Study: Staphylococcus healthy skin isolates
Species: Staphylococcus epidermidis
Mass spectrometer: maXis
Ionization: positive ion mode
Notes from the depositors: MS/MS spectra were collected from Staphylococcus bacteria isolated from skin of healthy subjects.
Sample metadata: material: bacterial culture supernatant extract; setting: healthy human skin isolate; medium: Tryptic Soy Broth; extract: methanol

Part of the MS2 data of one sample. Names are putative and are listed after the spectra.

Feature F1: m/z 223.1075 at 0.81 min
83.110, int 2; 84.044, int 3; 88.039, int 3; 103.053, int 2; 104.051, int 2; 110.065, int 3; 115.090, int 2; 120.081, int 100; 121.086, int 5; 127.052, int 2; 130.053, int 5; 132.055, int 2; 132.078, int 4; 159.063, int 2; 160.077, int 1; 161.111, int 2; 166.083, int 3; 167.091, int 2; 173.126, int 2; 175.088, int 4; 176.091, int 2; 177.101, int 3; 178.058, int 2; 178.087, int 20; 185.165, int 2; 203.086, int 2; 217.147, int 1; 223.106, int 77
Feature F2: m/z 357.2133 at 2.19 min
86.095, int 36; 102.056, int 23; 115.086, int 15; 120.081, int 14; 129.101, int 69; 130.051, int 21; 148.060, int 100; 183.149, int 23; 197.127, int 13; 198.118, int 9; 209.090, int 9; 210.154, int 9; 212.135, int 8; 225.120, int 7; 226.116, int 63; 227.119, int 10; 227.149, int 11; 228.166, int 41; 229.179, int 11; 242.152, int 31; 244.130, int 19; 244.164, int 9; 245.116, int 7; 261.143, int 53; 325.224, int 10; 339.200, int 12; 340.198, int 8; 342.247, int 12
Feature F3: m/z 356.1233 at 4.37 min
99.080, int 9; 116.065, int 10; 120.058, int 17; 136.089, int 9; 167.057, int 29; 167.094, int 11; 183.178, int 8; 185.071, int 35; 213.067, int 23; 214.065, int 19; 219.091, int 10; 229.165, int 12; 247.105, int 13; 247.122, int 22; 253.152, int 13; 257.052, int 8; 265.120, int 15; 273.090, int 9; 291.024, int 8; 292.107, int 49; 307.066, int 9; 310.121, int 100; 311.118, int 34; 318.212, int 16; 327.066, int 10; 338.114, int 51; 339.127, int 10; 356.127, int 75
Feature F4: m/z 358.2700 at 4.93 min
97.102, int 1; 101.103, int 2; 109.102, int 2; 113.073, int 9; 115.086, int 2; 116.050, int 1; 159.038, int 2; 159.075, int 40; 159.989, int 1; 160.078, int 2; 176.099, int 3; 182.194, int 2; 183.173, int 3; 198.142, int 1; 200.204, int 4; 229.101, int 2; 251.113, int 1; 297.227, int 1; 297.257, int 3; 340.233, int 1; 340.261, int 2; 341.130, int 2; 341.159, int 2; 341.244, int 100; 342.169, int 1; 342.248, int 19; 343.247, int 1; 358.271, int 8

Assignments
F1 (223.1075): Assigned ions: 178.087 C10H12NO2+, 120.081 C8H10N+. C11H15N2O3+; most likely C11H14N2O3 as [M+H]+. No structure assigned. Likely class: Carboxylic acids and derivatives. Estimated probability 0.84.
Chance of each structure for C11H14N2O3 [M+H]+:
- Glycyl-phenylalanine, NCC(=O)NC(Cc1ccccc1)C(=O)O, p=0.25
- 2-(methylcarbamoylamino)-3-phenylpropanoic acid, CNC(=O)NC(Cc1ccccc1)C(=O)O, p=0.06
- not listed, p=0.69
F2 (357.2133): The ion is C16H29N4O5+.
F3 (356.1233): Assigned ions: 338.114 C18H16N3O4+, 310.121 C17H16N3O3+, 292.107 C17H14N3O2+. C18H18N3O5+ fits the precursor and fragments; [M+H]+ of C18H17N3O5. Structure not assigned.
F4 (358.2700): Tentative: Citrulline-C12:0 (C18H35N3O4, [M+H]+), CCCCCCCCCCCC(=O)NC(CCCNC(N)=O)C(=O)O, or a close isomer. Branching and double-bond position are not determined by this spectrum.
